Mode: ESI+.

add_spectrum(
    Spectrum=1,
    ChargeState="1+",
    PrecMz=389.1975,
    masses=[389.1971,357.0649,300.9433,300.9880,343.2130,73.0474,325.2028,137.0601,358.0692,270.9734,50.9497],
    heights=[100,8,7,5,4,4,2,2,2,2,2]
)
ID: No confident match or formula. Elutes at 636 s. Collision energy 40.

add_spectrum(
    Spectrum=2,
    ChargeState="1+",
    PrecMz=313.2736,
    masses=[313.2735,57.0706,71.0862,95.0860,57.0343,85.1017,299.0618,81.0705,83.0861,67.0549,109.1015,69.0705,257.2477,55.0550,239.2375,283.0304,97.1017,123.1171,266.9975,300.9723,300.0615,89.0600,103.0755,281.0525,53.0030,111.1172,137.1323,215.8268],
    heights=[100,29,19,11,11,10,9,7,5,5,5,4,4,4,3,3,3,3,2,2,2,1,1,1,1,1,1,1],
    ion=["C19H37O3+ (precursor)","C4H9+","C5H11+","C7H11+","C3H5O+","C6H13+","","C6H9+","C6H11+","C5H7+","C8H13+","C5H9+","C16H33O2+ (loss of C3H4O)","C4H7+","C16H31O+ (loss of C3H6O2)","","C7H13+","C9H15+ (loss of C10H22O3)","","","","","C5H11O2+","","","","",""]
)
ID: The ion is C19H37O3+. May be an in-source fragment. Elutes at 637 s. Collision energy 40.

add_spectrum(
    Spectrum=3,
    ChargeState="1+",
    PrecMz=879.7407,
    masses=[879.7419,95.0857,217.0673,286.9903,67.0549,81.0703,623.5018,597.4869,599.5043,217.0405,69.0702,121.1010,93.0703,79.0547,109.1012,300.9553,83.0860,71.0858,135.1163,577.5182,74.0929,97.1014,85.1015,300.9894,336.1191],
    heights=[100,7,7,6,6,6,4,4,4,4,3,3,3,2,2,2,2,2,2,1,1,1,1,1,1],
    ion=["C55H100NaO6+ (precursor)","C7H11+","","","C5H7+","C6H9+","C39H68NaO4+","","","","C5H9+","C9H13+","C7H9+","C6H7+","C8H13+","","C6H11+","C5H11+","C10H15+","","","C7H13+","C6H13+","",""]
)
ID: Likely formula C55H100O6 ([M+Na]+, ion C55H100NaO6+). Elutes at 634 s. Collision energy 40.

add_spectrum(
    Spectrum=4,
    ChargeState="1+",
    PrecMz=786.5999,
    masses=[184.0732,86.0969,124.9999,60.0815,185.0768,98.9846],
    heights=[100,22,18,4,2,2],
    ion=["C5H15NO4P+","C5H12N+","C2H6O4P+","","",""]
)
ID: Lipid: PC 36:2 (C44H84NO8P, [M+H]+). Only the total of carbons and double bonds is known. Elutes at 638 s. Collision energy 40.

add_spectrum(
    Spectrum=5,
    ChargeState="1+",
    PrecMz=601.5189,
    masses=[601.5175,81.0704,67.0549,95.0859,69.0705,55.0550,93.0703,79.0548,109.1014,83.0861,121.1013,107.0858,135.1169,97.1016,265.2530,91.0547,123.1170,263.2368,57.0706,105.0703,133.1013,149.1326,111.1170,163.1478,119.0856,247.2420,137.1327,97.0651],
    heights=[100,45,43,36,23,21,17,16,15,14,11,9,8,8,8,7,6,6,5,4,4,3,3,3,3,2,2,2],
    ion=["C39H69O4+ (precursor)","C6H9+","C5H7+","C7H11+","C5H9+","C4H7+","C7H9+","C6H7+","C8H13+","C6H11+","C9H13+","C8H11+","C10H15+","C7H13+","C18H33O+","C7H7+","C9H15+","C18H31O+","C4H9+","C8H9+","C10H13+","C11H17+","C8H15+","C12H19+","C9H11+","C18H31+","C10H17+","C6H9O+"]
)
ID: The ion is C39H69O4+. Elutes at 635 s. Collision energy 40.

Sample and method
Sample origin: Triticum aestivum
Instrument: Thermo Q Exactive HF-X Orbitrap
Method: positive polarity, C18
Strain: Zhengmai 7698
Material: grain
Extract: 80% methanol
Sample: cultivar: ZM7698; chromatography: Reversed phase; Thermo Hypersil GOLD C18 (100 x 2.1mm, 1.9um)
Data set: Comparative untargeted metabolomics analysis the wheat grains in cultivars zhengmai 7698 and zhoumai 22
